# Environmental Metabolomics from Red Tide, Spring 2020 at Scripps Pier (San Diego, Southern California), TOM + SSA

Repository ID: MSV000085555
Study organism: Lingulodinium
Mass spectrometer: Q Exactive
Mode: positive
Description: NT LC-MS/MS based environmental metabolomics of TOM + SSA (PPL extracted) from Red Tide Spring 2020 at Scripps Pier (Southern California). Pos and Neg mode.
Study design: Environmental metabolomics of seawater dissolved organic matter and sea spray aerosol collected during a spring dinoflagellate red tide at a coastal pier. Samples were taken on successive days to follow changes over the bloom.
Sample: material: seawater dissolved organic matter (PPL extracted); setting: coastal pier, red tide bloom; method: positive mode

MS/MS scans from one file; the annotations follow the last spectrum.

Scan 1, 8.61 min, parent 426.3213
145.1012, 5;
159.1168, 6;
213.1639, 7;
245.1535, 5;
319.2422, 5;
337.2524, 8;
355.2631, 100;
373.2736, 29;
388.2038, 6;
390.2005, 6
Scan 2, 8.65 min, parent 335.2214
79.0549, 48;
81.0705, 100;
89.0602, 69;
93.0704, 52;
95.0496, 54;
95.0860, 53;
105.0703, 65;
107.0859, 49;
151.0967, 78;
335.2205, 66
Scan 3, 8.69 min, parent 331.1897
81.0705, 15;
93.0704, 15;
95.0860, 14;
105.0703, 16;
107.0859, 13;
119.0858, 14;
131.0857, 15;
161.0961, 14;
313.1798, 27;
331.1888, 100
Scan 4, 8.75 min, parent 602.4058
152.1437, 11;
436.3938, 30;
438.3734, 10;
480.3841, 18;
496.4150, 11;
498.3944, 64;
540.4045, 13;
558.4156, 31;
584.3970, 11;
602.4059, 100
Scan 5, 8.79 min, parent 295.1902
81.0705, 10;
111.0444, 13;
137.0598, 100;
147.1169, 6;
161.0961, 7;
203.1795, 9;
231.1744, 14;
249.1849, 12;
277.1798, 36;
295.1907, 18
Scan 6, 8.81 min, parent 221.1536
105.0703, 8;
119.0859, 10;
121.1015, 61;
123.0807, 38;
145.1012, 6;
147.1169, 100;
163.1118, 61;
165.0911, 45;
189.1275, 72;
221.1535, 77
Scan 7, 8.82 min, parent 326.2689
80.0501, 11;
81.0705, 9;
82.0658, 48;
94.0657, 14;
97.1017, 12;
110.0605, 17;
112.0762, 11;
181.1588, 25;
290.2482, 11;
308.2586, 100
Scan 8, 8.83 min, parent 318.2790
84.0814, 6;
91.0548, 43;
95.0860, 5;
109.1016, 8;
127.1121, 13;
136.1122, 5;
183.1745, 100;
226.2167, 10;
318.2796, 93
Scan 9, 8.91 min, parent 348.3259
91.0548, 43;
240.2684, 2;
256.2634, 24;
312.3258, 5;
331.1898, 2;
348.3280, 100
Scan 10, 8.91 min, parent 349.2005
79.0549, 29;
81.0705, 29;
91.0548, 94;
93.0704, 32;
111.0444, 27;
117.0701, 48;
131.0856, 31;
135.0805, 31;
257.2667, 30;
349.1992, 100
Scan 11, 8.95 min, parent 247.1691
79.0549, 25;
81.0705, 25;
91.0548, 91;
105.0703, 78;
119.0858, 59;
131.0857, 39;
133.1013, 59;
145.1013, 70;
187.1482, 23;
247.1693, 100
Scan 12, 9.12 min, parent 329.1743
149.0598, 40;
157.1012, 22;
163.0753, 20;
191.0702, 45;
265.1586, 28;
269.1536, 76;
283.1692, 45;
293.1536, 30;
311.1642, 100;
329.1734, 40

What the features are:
1 (426.3213): [M+NH4]+, C24H40O5, CC(CCC(=O)O)C1CCC2C3C(O)CC4CC(O)CCC4(C)C3CC(O)C12C, cholic acid [level 2].
Peak formulas, by exact mass: 373.2736 C24H37O3+ (loss of 2 H2O + NH3); 355.2631 C24H35O2+ (loss of H9NO3); 337.2524 C24H33O+ (loss of H11NO4); 213.1639 C16H21+; 159.1168 C12H15+; 145.1012 C11H13+
2 (335.2214): The ion is C20H31O4+.
Peak formulas, by exact mass: 335.2205 precursor; 151.0967 C6H15O4+ (loss of C14H16); 107.0859 C8H11+; 105.0703 C8H9+; 95.0860 C7H11+; 95.0496 C6H7O+; 93.0704 C7H9+; 81.0705 C6H9+; 79.0549 C6H7+
3 (331.1897): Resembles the [M+H]+ spectrum of Canrenoic acid (CC12CCC(=O)C=C1C=CC1C2CCC2(C)C1CCC2(O)CCC(=O)O, m/z 359.2217); the precursor differs by -C2H4. 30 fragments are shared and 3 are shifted. Likely C20H26O4, observed as [M+H]+. The formula is firmer than the structure.
Peak formulas, by exact mass: 331.1888 precursor; 161.0961 C11H13O+ (loss of C9H14O3); 131.0857 C10H11+; 119.0858 C9H11+; 107.0859 C8H11+; 105.0703 C8H9+; 95.0860 C7H11+; 93.0704 C7H9+; 81.0705 C6H9+
4 (602.4058): Formula only (level 4): ion C35H56NO7+; adduct uncertain.
Peak formulas, by exact mass: 602.4059 precursor; 584.3970 C35H54NO6+ (loss of H2O); 558.4156 C34H56NO5+ (loss of CO2); 540.4045 C34H54NO4+ (loss of CH2O3); 498.3944 C32H52NO3+ (loss of C3H4O4); 496.4150 C33H54NO2+ (loss of C2H2O5); 480.3841 C32H50NO2+ (loss of C3H6O5); 438.3734 C30H48NO+ (loss of C5H8O6); 436.3938 C31H50N+ (loss of C4H6O7); 152.1437 C10H18N+
5 (295.1902): Ion C17H27O4+, likely [M+H]+ of C17H26O4; structure open.
Peak formulas, by exact mass: 295.1907 precursor; 277.1798 C17H25O3+ (loss of H2O); 249.1849 C16H25O2+ (loss of CH2O2); 231.1744 C16H23O+ (loss of CH2O2 + H2O); 203.1795 C15H23+ (loss of C2H4O4); 161.0961 C11H13O+ (loss of C6H14O3); 147.1169 C11H15+ (loss of C6H12O4); 137.0598 C8H9O2+ (loss of C9H18O2); 111.0444 C6H7O2+ (loss of C11H20O2); 81.0705 C6H9+
6 (221.1536): The ion is C14H21O2+.
Peak formulas, by exact mass: 221.1535 precursor; 189.1275 C13H17O+ (loss of CH4O); 165.0911 C10H13O2+ (loss of C4H8); 163.1118 C11H15O+ (loss of C3H6O); 147.1169 C11H15+ (loss of C3H6O2); 145.1012 C11H13+ (loss of C3H8O2); 123.0807 C8H11O+ (loss of C6H10O); 121.1015 C9H13+ (loss of C5H8O2); 119.0859 C9H11+ (loss of C5H10O2); 105.0703 C8H9+ (loss of C6H12O2)
7 (326.2689): The ion is C19H36NO3+.
Peak formulas, by exact mass: 308.2586 C19H34NO2+ (loss of H2O); 290.2482 C19H32NO+ (loss of 2 H2O); 181.1588 C12H21O+ (loss of C7H15NO2); 112.0762 C6H10NO+; 110.0605 C6H8NO+; 97.1017 C7H13+; 94.0657 C6H8N+; 82.0658 C5H8N+; 81.0705 C6H9+; 80.0501 C5H6N+
8 (318.2790): The ion is C21H36NO+.
Peak formulas, by exact mass: 318.2796 precursor; 226.2167 C14H28NO+ (loss of C7H8); 183.1745 C12H23O+ (loss of C9H13N); 136.1122 C9H14N+ (loss of C12H22O); 127.1121 C8H15O+ (loss of C13H21N); 109.1016 C8H13+; 95.0860 C7H11+; 91.0548 C7H7+; 84.0814 C5H10N+
9 (348.3259): The ion is C23H42NO+.
Peak formulas, by exact mass: 348.3280 precursor; 256.2634 C16H34NO+ (loss of C7H8); 240.2684 C16H34N+ (loss of C7H8O); 91.0548 C7H7+
10 (349.2005): C20H28O5, [M+H]+: 2(3H)-Furanone, 5-[4-[1-(acetyloxy)-4-oxo-5-[(2Z)-2-penten-1-yl]-2-cyclopenten-1-yl]butyl]dihydro- or an isomer (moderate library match). CCC=CCC1C(=O)C=CC1(CCCCC1CCC(=O)O1)OC(C)=O.
Peak formulas, by exact mass: 349.1992 precursor; 131.0856 C10H11+; 117.0701 C9H9+; 93.0704 C7H9+; 91.0548 C7H7+; 81.0705 C6H9+; 79.0549 C6H7+
11 (247.1691): The ion is C16H23O2+.
Peak formulas, by exact mass: 247.1693 precursor; 187.1482 C14H19+ (loss of C2H4O2); 145.1013 C11H13+ (loss of C5H10O2); 133.1013 C10H13+ (loss of C6H10O2); 131.0857 C10H11+ (loss of C6H12O2); 119.0858 C9H11+ (loss of C7H12O2); 105.0703 C8H9+ (loss of C8H14O2); 91.0548 C7H7+ (loss of C9H16O2); 81.0705 C6H9+ (loss of C10H14O2); 79.0549 C6H7+ (loss of C10H16O2)
12 (329.1743): The ion is C20H25O4+.
Peak formulas, by exact mass: 329.1734 precursor; 311.1642 C20H23O3+ (loss of H2O); 293.1536 C20H21O2+ (loss of 2 H2O); 283.1692 C19H23O2+ (loss of CH2O2); 269.1536 C18H21O2+ (loss of C2H4O2); 265.1586 C19H21O+ (loss of CH2O2 + H2O); 191.0702 C11H11O3+ (loss of C9H14O); 163.0753 C10H11O2+ (loss of C10H14O2); 157.1012 C12H13+ (loss of C8H12O4); 149.0598 C9H9O2+ (loss of C11H16O2)
